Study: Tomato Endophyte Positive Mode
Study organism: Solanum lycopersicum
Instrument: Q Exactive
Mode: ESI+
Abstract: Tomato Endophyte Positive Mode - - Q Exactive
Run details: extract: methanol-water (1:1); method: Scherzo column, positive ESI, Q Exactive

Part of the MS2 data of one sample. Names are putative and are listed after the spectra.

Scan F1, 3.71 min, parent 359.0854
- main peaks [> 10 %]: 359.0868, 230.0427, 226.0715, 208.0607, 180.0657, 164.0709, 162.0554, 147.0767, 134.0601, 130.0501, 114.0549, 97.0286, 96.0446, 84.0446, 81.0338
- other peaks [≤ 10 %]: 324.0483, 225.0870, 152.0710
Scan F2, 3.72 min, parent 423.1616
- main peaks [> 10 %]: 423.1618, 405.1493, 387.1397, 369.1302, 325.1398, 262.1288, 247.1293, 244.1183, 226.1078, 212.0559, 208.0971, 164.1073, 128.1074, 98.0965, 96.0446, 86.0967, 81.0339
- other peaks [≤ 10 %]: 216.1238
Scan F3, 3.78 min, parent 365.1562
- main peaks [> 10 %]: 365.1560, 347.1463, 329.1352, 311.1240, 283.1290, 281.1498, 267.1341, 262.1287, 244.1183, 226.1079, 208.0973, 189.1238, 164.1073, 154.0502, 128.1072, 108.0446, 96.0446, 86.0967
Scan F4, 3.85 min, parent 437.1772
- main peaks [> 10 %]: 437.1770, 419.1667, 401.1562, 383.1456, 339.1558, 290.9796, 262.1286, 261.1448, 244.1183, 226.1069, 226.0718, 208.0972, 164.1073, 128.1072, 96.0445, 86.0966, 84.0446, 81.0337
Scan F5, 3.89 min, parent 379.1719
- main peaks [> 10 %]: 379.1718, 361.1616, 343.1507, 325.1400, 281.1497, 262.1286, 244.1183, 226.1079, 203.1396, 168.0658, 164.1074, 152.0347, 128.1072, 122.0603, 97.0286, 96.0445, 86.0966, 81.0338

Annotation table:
F1 (359.0854): Likely formula C10H19N2O10P ([M+H]+, ion C10H20N2O10P+). Class: Carboxylic acids and derivatives.
Annotated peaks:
81.0338 C5H5O+
84.0446 C4H6NO+
96.0446 C5H6NO+
97.0286 C5H5O2+
114.0549 C5H8NO2+
130.0501 C5H8NO3+
134.0601 C8H8NO+
147.0767 C5H11N2O3+
152.0710 C8H10NO2+
162.0554 C9H8NO2+
164.0709 C9H10NO2+
180.0657 C9H10NO3+
230.0427 C5H13NO7P+
324.0483 C10H15NO9P+
359.0868 C10H20N2O10P+ precursor
Ranked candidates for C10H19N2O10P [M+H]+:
NC(=O)CCC(NCC(=O)C(O)C(O)COP(=O)(O)O)C(=O)O (in silico) 0.21
NC(=O)CCC(NC1OC(COP(=O)(O)O)C(O)C1O)C(=O)O 0.05
other 0.74
F2 (423.1616): Formula only (level 4): C16H26N2O11, [M+H]+.
Annotated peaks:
81.0339 C5H5O+
86.0967 C5H12N+
96.0446 C5H6NO+
98.0965 C6H12N+
128.1074 C7H14NO+
164.1073 C10H14NO+
208.0971 C11H14NO3+
212.0559 C9H10NO5+
216.1238 C10H18NO4+
226.1078 C11H16NO4+
244.1183 C11H18NO5+
247.1293 C10H19N2O5+
262.1288 C11H20NO6+
325.1398 C15H21N2O6+
369.1302 C16H21N2O8+
387.1397 C16H23N2O9+
405.1493 C16H25N2O10+
423.1618 C16H27N2O11+ precursor
F3 (365.1562): Likely formula C14H24N2O9 ([M+H]+, ion C14H25N2O9+).
Annotated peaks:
86.0967 C5H12N+
96.0446 C5H6NO+
108.0446 C6H6NO+
128.1072 C7H14NO+
154.0502 C7H8NO3+
164.1073 C10H14NO+
189.1238 C8H17N2O3+
208.0973 C11H14NO3+
226.1079 C11H16NO4+
244.1183 C11H18NO5+
262.1287 C11H20NO6+
267.1341 C13H19N2O4+
283.1290 C13H19N2O5+
311.1240 C14H19N2O6+
329.1352 C14H21N2O7+
347.1463 C14H23N2O8+
365.1560 C14H25N2O9+ precursor
Ranked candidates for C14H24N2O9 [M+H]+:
CC(C)CC(NC(=O)C1OC(O)C(O)C(O)C1O)C(=O)NCC(=O)O (in silico) 0.15
other 0.85
F4 (437.1772): Ion formula C17H29N2O11+; adduct and structure open. Estimated probability 0.99.
Annotated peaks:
81.0337 C5H5O+
84.0446 C4H6NO+
86.0966 C5H12N+
96.0445 C5H6NO+
128.1072 C7H14NO+
164.1073 C10H14NO+
208.0972 C11H14NO3+
226.0718 C10H12NO5+
226.1069 C11H16NO4+
244.1183 C11H18NO5+
261.1448 C11H21N2O5+
262.1286 C11H20NO6+
339.1558 C16H23N2O6+
383.1456 C17H23N2O8+
401.1562 C17H25N2O9+
419.1667 C17H27N2O10+
437.1770 C17H29N2O11+ precursor
F5 (379.1719): Likely formula C15H26N2O9 ([M+H]+, ion C15H27N2O9+). Estimated probability 0.95.
Annotated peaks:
81.0338 C5H5O+
86.0966 C5H12N+
96.0445 C5H6NO+
97.0286 C5H5O2+
122.0603 C7H8NO+
128.1072 C7H14NO+
152.0347 C7H6NO3+
164.1074 C10H14NO+
168.0658 C8H10NO3+
203.1396 C9H19N2O3+
226.1079 C11H16NO4+
244.1183 C11H18NO5+
262.1286 C11H20NO6+
281.1497 C14H21N2O4+
325.1400 C15H21N2O6+
343.1507 C15H23N2O7+
361.1616 C15H25N2O8+
379.1718 C15H27N2O9+ precursor
